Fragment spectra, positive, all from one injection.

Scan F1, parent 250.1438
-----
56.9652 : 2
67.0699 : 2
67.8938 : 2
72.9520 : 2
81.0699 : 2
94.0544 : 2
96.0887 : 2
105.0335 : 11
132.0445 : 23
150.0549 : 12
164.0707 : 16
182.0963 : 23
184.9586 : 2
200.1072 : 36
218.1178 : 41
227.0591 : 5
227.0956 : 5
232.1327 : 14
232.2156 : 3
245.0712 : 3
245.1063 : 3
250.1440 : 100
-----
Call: The ion is C14H20NO3+. (p = 1.00). tR 276 s.
Peaks: 81.0699 C6H9+ (C8H11NO3 lost); 105.0335 C7H5O+ (C7H15NO2 lost); 132.0445 C8H6NO+ (C6H14O2 lost); 150.0549 C8H8NO2+ (C6H12O lost); 164.0707 C9H10NO2+ (C5H10O lost); 182.0963 C13H12N+ (CH8O3 lost); 200.1072 C13H14NO+ (CH6O2 lost); 218.1178 C13H16NO2+ (CH4O lost); 232.1327 C14H18NO2+ (H2O lost); 250.1440 C14H20NO3+ (precursor)

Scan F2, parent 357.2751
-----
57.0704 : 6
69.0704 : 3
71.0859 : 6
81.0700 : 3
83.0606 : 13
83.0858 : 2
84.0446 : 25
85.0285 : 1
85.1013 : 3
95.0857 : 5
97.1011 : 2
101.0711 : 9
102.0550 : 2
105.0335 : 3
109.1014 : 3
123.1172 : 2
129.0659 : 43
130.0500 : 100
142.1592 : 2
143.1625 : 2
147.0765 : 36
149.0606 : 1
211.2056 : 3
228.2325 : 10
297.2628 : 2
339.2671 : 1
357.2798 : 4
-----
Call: Putatively Gln-C14:0 (C19H36N2O4, [M+H]+): CCCCCCCCCCCCCC(=O)NC(CCC(N)=O)C(=O)O Chain, branch and double-bond positions are not determined. tR 303 s.
Peaks: 81.0700 C6H9+; 83.0606 C4H7N2+; 83.0858 C6H11+; 84.0446 C4H6NO+; 85.0285 C4H5O2+; 85.1013 C6H13+; 95.0857 C7H11+; 97.1011 C7H13+; 101.0711 C4H9N2O+; 102.0550 C4H8NO2+; 109.1014 C8H13+; 123.1172 C9H15+; 129.0659 C5H9N2O2+; 130.0500 C5H8NO3+; 147.0765 C5H11N2O3+; 149.0606 C9H9O2+; 211.2056 C14H27O+ (C5H10N2O3 lost); 228.2325 C14H30NO+ (C5H7NO3 lost)

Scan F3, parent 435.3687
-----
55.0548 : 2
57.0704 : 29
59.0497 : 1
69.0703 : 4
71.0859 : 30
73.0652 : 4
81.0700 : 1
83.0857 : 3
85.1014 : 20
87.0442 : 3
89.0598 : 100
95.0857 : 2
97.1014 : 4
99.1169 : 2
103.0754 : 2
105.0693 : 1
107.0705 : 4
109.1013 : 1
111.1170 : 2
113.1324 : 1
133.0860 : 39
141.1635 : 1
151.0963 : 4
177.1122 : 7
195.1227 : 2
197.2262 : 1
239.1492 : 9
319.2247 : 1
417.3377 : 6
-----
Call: The ion is C24H51O6+. Class: Organooxygen compounds. (p = 1.00). tR 387 s.
Peaks: 57.0704 C4H9+; 71.0859 C5H11+; 85.1014 C6H13+; 239.1492 C10H23O6+ (C14H28 lost)

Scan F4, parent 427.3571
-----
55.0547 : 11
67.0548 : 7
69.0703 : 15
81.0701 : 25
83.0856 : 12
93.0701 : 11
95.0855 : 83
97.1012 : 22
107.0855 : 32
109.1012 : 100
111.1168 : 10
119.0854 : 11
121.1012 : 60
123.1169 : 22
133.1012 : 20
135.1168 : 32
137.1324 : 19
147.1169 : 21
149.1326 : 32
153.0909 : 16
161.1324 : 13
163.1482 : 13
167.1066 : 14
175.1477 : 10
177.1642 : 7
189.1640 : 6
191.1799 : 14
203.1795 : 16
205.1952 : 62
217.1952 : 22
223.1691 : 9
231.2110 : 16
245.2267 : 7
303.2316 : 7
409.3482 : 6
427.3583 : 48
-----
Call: Level 3: related to the [M+H-H2O]+ ion of Beta-Boswellic acid, CC1CCC2(C)CCC3(C)C(=CCC4C5(C)CCC(O)C(C)(C(=O)O)C5CCC43C)C2C1C, with -C (-12.0000 Da). That gives C29H47O2+. The formula is firmer than the structure. tR 419 s.
Peaks: 55.0547 C4H7+; 67.0548 C5H7+; 69.0703 C5H9+; 81.0701 C6H9+; 83.0856 C6H11+; 93.0701 C7H9+; 95.0855 C7H11+; 97.1012 C7H13+; 107.0855 C8H11+; 109.1012 C8H13+; 111.1168 C8H15+; 119.0854 C9H11+; 121.1012 C9H13+; 123.1169 C9H15+; 133.1012 C10H13+; 135.1168 C10H15+; 137.1324 C10H17+; 147.1169 C11H15+; 149.1326 C11H17+; 161.1324 C12H17+; 163.1482 C12H19+; 175.1477 C13H19+; 177.1642 C13H21+; 189.1640 C14H21+; 191.1799 C14H23+; 203.1795 C15H23+; 205.1952 C15H25+; 217.1952 C16H25+; 223.1691 C14H23O2+; 231.2110 C17H27+ (C12H20O2 lost); 245.2267 C18H29+ (C11H18O2 lost); 427.3583 C29H47O2+ (precursor)

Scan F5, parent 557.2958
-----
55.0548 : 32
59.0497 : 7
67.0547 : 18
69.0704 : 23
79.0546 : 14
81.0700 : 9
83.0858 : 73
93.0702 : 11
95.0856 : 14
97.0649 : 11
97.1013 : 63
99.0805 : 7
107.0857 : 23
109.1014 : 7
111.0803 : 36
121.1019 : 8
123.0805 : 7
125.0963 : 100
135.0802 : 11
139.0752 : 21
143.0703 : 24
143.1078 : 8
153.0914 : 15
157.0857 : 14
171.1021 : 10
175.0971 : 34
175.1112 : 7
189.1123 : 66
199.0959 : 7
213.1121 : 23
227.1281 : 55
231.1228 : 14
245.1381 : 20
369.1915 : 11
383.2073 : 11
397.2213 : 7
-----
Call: The ion is C28H45O11+. (p = 0.95). tR 266 s.
Peaks: 55.0548 C4H7+; 59.0497 C3H7O+; 67.0547 C5H7+; 69.0704 C5H9+; 79.0546 C6H7+; 81.0700 C6H9+; 83.0858 C6H11+; 93.0702 C7H9+; 95.0856 C7H11+; 97.0649 C6H9O+; 97.1013 C7H13+; 99.0805 C6H11O+; 107.0857 C8H11+; 109.1014 C8H13+; 111.0803 C7H11O+; 121.1019 C9H13+; 123.0805 C8H11O+; 125.0963 C8H13O+; 135.0802 C9H11O+; 139.0752 C8H11O2+; 143.0703 C7H11O3+; 153.0914 C9H13O2+; 157.0857 C8H13O3+; 171.1021 C9H15O3+; 175.0971 C8H15O4+; 175.1112 C12H15O+; 189.1123 C9H17O4+; 199.0959 C10H15O4+; 213.1121 C11H17O4+; 227.1281 C12H19O4+; 231.1228 C11H19O5+; 245.1381 C12H21O5+; 369.1915 C19H29O7+ (C9H16O4 lost); 383.2073 C20H31O7+ (C8H14O4 lost); 397.2213 C21H33O7+ (C7H12O4 lost)

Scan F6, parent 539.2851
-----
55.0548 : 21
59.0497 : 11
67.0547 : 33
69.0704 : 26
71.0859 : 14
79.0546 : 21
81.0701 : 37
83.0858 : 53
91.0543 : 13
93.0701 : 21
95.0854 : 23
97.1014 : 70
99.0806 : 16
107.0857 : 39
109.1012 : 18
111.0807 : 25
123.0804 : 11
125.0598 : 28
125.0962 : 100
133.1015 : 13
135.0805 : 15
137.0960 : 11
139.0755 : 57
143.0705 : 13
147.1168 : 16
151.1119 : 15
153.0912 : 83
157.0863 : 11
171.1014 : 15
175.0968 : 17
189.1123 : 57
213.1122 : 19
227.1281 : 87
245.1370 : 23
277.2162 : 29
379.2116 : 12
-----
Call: The ion is C28H43O10+. (p = 0.93). tR 266 s.
Peaks: 55.0548 C4H7+; 59.0497 C3H7O+; 67.0547 C5H7+; 69.0704 C5H9+; 71.0859 C5H11+; 79.0546 C6H7+; 81.0701 C6H9+; 83.0858 C6H11+; 91.0543 C7H7+; 93.0701 C7H9+; 95.0854 C7H11+; 97.1014 C7H13+; 99.0806 C6H11O+; 107.0857 C8H11+; 109.1012 C8H13+; 111.0807 C7H11O+; 123.0804 C8H11O+; 125.0598 C7H9O2+; 125.0962 C8H13O+; 133.1015 C10H13+; 135.0805 C9H11O+; 137.0960 C9H13O+; 139.0755 C8H11O2+; 143.0705 C7H11O3+; 147.1168 C11H15+; 151.1119 C10H15O+; 153.0912 C9H13O2+; 157.0863 C8H13O3+; 171.1014 C9H15O3+; 175.0968 C8H15O4+; 189.1123 C9H17O4+; 213.1122 C11H17O4+; 227.1281 C12H19O4+; 277.2162 C18H29O2+; 379.2116 C21H31O6+ (C7H12O4 lost)

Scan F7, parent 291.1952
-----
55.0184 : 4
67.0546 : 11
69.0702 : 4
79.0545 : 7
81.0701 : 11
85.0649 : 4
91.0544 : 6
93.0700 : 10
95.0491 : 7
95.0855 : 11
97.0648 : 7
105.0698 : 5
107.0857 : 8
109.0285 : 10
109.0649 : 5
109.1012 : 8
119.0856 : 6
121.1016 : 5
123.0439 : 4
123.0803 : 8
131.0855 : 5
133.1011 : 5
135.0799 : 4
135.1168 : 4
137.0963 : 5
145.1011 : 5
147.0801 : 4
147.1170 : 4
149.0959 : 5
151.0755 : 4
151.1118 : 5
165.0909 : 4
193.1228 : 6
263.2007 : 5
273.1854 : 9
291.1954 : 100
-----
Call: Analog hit: FA 18:3;O2 | [M+H-H2O]+ | delta -2.0157 | -H2. That gives C18H27O3+. The formula is firmer than the structure. tR 279 s.
Peaks: 55.0184 C3H3O+; 67.0546 C5H7+; 69.0702 C5H9+; 79.0545 C6H7+; 81.0701 C6H9+; 85.0649 C5H9O+; 91.0544 C7H7+; 93.0700 C7H9+ (C11H18O3 lost); 95.0491 C6H7O+ (C12H20O2 lost); 95.0855 C7H11+ (C11H16O3 lost); 97.0648 C6H9O+ (C12H18O2 lost); 105.0698 C8H9+ (C10H18O3 lost); 107.0857 C8H11+ (C10H16O3 lost); 109.0649 C7H9O+ (C11H18O2 lost); 109.1012 C8H13+ (C10H14O3 lost); 119.0856 C9H11+ (C9H16O3 lost); 121.1016 C9H13+ (C9H14O3 lost); 123.0803 C8H11O+ (C10H16O2 lost); 131.0855 C10H11+ (C8H16O3 lost); 133.1011 C10H13+ (C8H14O3 lost); 135.0799 C9H11O+ (C9H16O2 lost); 135.1168 C10H15+ (C8H12O3 lost); 137.0963 C9H13O+ (C9H14O2 lost); 145.1011 C11H13+ (C7H14O3 lost); 147.0801 C10H11O+ (C8H16O2 lost); 147.1170 C11H15+ (C7H12O3 lost); 149.0959 C10H13O+ (C8H14O2 lost); 151.1118 C10H15O+ (C8H12O2 lost); 273.1854 C18H25O2+ (H2O lost); 291.1954 C18H27O3+ (precursor)

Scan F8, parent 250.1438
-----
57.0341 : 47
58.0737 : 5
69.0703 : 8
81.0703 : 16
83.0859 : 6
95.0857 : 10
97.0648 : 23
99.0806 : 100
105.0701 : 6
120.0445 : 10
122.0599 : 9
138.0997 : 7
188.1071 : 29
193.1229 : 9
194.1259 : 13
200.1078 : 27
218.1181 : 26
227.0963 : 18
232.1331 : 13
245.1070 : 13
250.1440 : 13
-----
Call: The ion is C14H20NO3+. Class: Benzene and substituted derivatives. (p = 0.95). tR 317 s.
Peaks: 57.0341 C3H5O+ (C11H15NO2 lost); 69.0703 C5H9+ (C9H11NO3 lost); 81.0703 C6H9+ (C8H11NO3 lost); 83.0859 C6H11+ (C8H9NO3 lost); 95.0857 C7H11+ (C7H9NO3 lost); 97.0648 C6H9O+ (C8H11NO2 lost); 99.0806 C6H11O+ (C8H9NO2 lost); 105.0701 C8H9+ (C6H11NO3 lost); 120.0445 C7H6NO+ (C7H14O2 lost); 122.0599 C7H8NO+ (C7H12O2 lost); 188.1071 C12H14NO+ (C2H6O2 lost); 193.1229 C12H17O2+ (C2H3NO lost); 200.1078 C13H14NO+ (CH6O2 lost); 218.1181 C13H16NO2+ (CH4O lost); 232.1331 C14H18NO2+ (H2O lost); 250.1440 C14H20NO3+ (precursor)

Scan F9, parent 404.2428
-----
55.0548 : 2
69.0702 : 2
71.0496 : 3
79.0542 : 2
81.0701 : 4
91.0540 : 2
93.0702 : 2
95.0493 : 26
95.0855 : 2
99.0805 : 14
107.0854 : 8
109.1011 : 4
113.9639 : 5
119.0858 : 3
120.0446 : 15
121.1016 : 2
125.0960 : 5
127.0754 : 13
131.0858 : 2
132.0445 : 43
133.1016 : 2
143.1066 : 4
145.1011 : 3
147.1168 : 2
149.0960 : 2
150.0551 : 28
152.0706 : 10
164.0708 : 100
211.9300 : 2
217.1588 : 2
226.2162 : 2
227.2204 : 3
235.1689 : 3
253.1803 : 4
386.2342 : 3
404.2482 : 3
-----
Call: Ion C23H34NO5+, likely [M+H]+ of C23H33NO5; structure open. (p = 0.78). tR 284 s.
Peaks: 81.0701 C6H9+; 95.0493 C6H7O+; 99.0805 C6H11O+; 107.0854 C8H11+; 120.0446 C7H6NO+; 125.0960 C8H13O+; 127.0754 C7H11O2+; 132.0445 C8H6NO+; 150.0551 C8H8NO2+; 152.0706 C8H10NO2+; 164.0708 C9H10NO2+; 404.2482 C23H34NO5+ (precursor)

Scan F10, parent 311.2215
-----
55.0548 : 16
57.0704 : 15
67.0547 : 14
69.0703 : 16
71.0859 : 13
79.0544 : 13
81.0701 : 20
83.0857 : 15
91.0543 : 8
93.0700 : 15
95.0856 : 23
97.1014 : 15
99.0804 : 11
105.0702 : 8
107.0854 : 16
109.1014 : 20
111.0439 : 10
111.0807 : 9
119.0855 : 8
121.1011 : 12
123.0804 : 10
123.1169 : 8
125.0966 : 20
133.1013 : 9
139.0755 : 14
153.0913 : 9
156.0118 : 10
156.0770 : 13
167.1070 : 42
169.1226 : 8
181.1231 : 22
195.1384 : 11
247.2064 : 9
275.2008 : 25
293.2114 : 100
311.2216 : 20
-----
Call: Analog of FA 18:3;O; mass difference +15.9949, +O. That gives C18H30O4 ([M+H]+). The link is tentative. tR 300 s.
Peaks: 55.0548 C4H7+; 57.0704 C4H9+; 67.0547 C5H7+; 69.0703 C5H9+; 71.0859 C5H11+; 79.0544 C6H7+; 81.0701 C6H9+; 83.0857 C6H11+; 91.0543 C7H7+; 93.0700 C7H9+; 95.0856 C7H11+; 97.1014 C7H13+; 99.0804 C6H11O+; 105.0702 C8H9+; 107.0854 C8H11+; 109.1014 C8H13+; 111.0439 C6H7O2+; 111.0807 C7H11O+; 119.0855 C9H11+ (C9H20O4 lost); 121.1011 C9H13+ (C9H18O4 lost); 123.0804 C8H11O+ (C10H20O3 lost); 123.1169 C9H15+ (C9H16O4 lost); 125.0966 C8H13O+ (C10H18O3 lost); 133.1013 C10H13+ (C8H18O4 lost); 139.0755 C8H11O2+ (C10H20O2 lost); 167.1070 C10H15O2+ (C8H16O2 lost); 181.1231 C11H17O2+ (C7H14O2 lost); 195.1384 C12H19O2+ (C6H12O2 lost); 275.2008 C18H27O2+ (2 H2O lost); 293.2114 C18H29O3+ (H2O lost); 311.2216 C18H31O4+ (precursor)

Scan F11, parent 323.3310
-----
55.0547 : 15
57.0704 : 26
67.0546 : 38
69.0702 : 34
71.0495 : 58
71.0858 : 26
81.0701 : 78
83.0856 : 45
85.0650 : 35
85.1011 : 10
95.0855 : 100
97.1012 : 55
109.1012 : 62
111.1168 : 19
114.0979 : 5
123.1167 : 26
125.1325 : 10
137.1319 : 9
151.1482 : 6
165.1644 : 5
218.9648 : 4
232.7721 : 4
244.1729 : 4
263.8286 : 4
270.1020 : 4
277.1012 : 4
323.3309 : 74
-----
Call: The ion is C22H43O+. (p = 0.99). tR 412 s.
Peaks: 55.0547 C4H7+; 57.0704 C4H9+; 67.0546 C5H7+; 69.0702 C5H9+; 71.0495 C4H7O+; 71.0858 C5H11+; 81.0701 C6H9+; 83.0856 C6H11+; 85.0650 C5H9O+; 85.1011 C6H13+; 95.0855 C7H11+; 97.1012 C7H13+; 109.1012 C8H13+; 111.1168 C8H15+; 123.1167 C9H15+; 125.1325 C9H17+ (C13H26O lost); 137.1319 C10H17+ (C12H26O lost); 151.1482 C11H19+ (C11H24O lost); 165.1644 C12H21+ (C10H22O lost); 323.3309 C22H43O+ (precursor)

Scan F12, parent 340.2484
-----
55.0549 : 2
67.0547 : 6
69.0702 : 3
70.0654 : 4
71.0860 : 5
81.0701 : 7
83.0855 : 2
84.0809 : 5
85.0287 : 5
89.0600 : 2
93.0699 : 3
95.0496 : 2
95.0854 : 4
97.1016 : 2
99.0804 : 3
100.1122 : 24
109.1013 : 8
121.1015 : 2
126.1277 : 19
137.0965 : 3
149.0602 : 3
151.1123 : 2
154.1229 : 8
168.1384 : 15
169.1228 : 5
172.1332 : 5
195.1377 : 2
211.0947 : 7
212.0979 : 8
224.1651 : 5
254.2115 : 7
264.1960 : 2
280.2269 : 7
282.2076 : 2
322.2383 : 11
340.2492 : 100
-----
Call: The ion is C19H34NO4+. (p = 0.99). tR 271 s.
Peaks: 55.0549 C4H7+; 67.0547 C5H7+; 69.0702 C5H9+; 70.0654 C4H8N+; 71.0860 C5H11+; 81.0701 C6H9+; 83.0855 C6H11+; 84.0809 C5H10N+; 85.0287 C4H5O2+; 93.0699 C7H9+; 95.0496 C6H7O+; 95.0854 C7H11+; 97.1016 C7H13+; 99.0804 C6H11O+; 100.1122 C6H14N+; 109.1013 C8H13+; 121.1015 C9H13+; 126.1277 C8H16N+; 137.0965 C9H13O+; 149.0602 C9H9O2+ (C10H25NO2 lost); 151.1123 C10H15O+ (C9H19NO3 lost); 154.1229 C9H16NO+ (C10H18O3 lost); 168.1384 C10H18NO+ (C9H16O3 lost); 169.1228 C10H17O2+ (C9H17NO2 lost); 172.1332 C9H18NO2+ (C10H16O2 lost); 195.1377 C12H19O2+ (C7H15NO2 lost); 224.1651 C13H22NO2+ (C6H12O2 lost); 254.2115 C15H28NO2+ (C4H6O2 lost); 264.1960 C16H26NO2+ (C3H8O2 lost); 280.2269 C17H30NO2+ (C2H4O2 lost); 322.2383 C19H32NO3+ (H2O lost); 340.2492 C19H34NO4+ (precursor)

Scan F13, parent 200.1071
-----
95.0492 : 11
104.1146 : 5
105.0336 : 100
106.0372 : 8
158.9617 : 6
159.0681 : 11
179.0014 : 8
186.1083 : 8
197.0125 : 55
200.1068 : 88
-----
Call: Ion C13H14NO+, likely [M+H]+ of C13H13NO; structure open. (p = 0.90). tR 316 s.
Peaks: 95.0492 C6H7O+ (C7H7N lost); 105.0336 C7H5O+ (C6H9N lost); 159.0681 C10H9NO+•; 200.1068 C13H14NO+ (precursor)

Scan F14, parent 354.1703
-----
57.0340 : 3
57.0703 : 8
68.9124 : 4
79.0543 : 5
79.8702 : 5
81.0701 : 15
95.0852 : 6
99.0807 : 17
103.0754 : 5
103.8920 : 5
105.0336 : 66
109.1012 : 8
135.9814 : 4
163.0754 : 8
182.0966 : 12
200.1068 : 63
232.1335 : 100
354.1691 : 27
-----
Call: The ion is C21H24NO4+. (p = 1.00). tR 316 s.
Peaks: 57.0703 C4H9+; 79.0543 C6H7+; 81.0701 C6H9+; 95.0852 C7H11+; 99.0807 C6H11O+; 103.0754 C5H11O2+; 105.0336 C7H5O+; 109.1012 C8H13+; 163.0754 C10H11O2+ (C11H13NO2 lost); 182.0966 C13H12N+ (C8H12O4 lost); 200.1068 C13H14NO+ (C8H10O3 lost); 232.1335 C14H18NO2+ (C7H6O2 lost); 354.1691 C21H24NO4+ (precursor)

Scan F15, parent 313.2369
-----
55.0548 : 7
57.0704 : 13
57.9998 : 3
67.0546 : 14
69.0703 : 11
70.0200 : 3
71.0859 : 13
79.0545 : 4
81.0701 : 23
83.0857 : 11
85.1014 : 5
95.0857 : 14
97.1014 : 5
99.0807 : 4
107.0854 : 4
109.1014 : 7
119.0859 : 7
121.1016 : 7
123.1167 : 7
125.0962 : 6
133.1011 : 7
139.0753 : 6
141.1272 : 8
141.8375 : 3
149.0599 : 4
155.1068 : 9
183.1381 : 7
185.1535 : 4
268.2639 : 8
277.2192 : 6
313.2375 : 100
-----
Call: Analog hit: 9,10-Dihydroxystearic acid | CCCCCCCCC(O)C(O)CCCCCCCC(=O)O | [M+H-H2O]+ | delta +13.9793 | +O -H2. That gives C18H33O4+. The formula is firmer than the structure. tR 317 s.
Peaks: 55.0548 C4H7+; 57.0704 C4H9+; 67.0546 C5H7+; 69.0703 C5H9+; 71.0859 C5H11+; 81.0701 C6H9+; 83.0857 C6H11+; 85.1014 C6H13+; 95.0857 C7H11+; 97.1014 C7H13+; 99.0807 C6H11O+; 109.1014 C8H13+; 123.1167 C9H15+ (C9H18O4 lost); 125.0962 C8H13O+ (C10H20O3 lost); 133.1011 C10H13+ (C8H20O4 lost); 141.1272 C9H17O+ (C9H16O3 lost); 155.1068 C9H15O2+ (C9H18O2 lost); 313.2375 C18H33O4+ (precursor)

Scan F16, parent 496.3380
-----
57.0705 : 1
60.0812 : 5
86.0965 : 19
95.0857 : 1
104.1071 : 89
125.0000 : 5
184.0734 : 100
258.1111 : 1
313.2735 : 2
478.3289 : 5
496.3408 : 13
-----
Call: [M+H]+ of LPC 16:0, C24H50NO7P; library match, given at the level the spectrum supports. Belongs to lysophosphatidylcholine. tR 325 s.
Peaks: 60.0812 C3H10N+; 86.0965 C5H12N+; 104.1071 C5H14NO+; 125.0000 C2H6O4P+; 184.0734 C5H15NO4P+; 258.1111 C8H21NO6P+; 313.2735 C19H37O3+ (C5H14NO4P lost); 478.3289 C24H49NO6P+ (H2O lost); 496.3408 C24H51NO7P+ (precursor)

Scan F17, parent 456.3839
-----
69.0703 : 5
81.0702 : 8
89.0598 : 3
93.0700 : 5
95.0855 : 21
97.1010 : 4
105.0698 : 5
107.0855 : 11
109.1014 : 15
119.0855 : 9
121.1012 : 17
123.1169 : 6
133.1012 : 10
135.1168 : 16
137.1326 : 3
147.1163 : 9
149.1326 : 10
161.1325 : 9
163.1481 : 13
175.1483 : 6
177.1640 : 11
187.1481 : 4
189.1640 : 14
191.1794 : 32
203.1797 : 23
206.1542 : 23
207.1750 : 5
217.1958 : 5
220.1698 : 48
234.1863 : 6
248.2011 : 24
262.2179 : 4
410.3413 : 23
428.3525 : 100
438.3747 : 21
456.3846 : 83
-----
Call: The ion is C30H50NO2+. Class: Prenol lipids. (p = 0.98). tR 394 s.
Possible structures for C30H49NO2 [M+H]+ (probability): CC1(C)CCC2(C(N)=O)CCC3(C)C(=CCC4C5(C)CCC(O)C(C)(C)C5CCC43C)C2C1 6%; C=C(C)C1CCC2(C(N)=O)CCC3(C)C(CCC4C5(C)CCC(O)C(C)(C)C5CCC43C)C12 5%; C=C(C)C1CCC2(C=NO)CCC3(C)C(CCC4C5(C)CCC(O)C(C)(C)C5CCC43C)C12 3%; not listed 86%
Peaks: 69.0703 C5H9+; 81.0702 C6H9+; 93.0700 C7H9+; 95.0855 C7H11+; 105.0698 C8H9+; 107.0855 C8H11+; 109.1014 C8H13+; 119.0855 C9H11+; 121.1012 C9H13+; 123.1169 C9H15+; 133.1012 C10H13+; 135.1168 C10H15+; 147.1163 C11H15+; 149.1326 C11H17+; 161.1325 C12H17+; 163.1481 C12H19+; 175.1483 C13H19+; 177.1640 C13H21+; 187.1481 C14H19+; 189.1640 C14H21+; 191.1794 C14H23+; 203.1797 C15H23+; 206.1542 C13H20NO+; 207.1750 C14H23O+; 217.1958 C16H25+; 220.1698 C14H22NO+; 234.1863 C15H24NO+; 248.2011 C16H26NO+; 410.3413 C28H44NO+ (C2H6O lost); 428.3525 C28H46NO2+ (C2H4 lost); 438.3747 C30H48NO+ (H2O lost); 456.3846 C30H50NO2+ (precursor)

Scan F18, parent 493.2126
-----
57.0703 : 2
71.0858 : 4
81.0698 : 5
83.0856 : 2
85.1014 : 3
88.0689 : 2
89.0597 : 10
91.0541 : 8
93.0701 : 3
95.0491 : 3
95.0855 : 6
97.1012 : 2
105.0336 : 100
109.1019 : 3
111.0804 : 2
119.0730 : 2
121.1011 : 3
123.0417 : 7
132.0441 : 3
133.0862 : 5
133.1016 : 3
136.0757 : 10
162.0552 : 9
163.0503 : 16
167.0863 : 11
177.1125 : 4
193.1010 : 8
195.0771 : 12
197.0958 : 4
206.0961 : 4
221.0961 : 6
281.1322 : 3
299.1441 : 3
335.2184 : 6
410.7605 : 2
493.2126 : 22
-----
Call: The ion is C31H29N2O4+. (p = 0.92). tR 313 s.
Peaks: 81.0698 C6H9+; 91.0541 C7H7+; 95.0855 C7H11+; 105.0336 C7H5O+; 136.0757 C8H10NO+; 162.0552 C9H8NO2+; 163.0503 C8H7N2O2+; 167.0863 C13H11+; 193.1010 C15H13+; 195.0771 C9H11N2O3+; 221.0961 C16H13O+; 493.2126 C31H29N2O4+ (precursor)

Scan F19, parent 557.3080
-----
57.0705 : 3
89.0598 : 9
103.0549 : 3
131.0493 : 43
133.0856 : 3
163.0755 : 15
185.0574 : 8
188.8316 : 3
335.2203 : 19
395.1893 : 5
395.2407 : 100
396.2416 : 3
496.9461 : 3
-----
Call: Ion C30H46NaO8+, likely [M+Na]+ of C30H46O8; structure open. (p = 0.94). tR 368 s.
Peaks: 131.0493 C9H7O+; 163.0755 C10H11O2+; 185.0574 C10H10NaO2+; 335.2203 C18H32NaO4+; 395.2407 C20H36NaO6+ (C10H10O2 lost)

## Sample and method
Species: Homo sapiens
Mass spectrometer: Q Exactive
Clinical group: Staphylococcus aureus device infection
Time: day 22
Method: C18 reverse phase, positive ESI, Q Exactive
Material: skin swab
Treatment: bacteriophage therapy with antibiotics
Extract: ethanol-water (1:1)
Project: Bacteriophage
Accession: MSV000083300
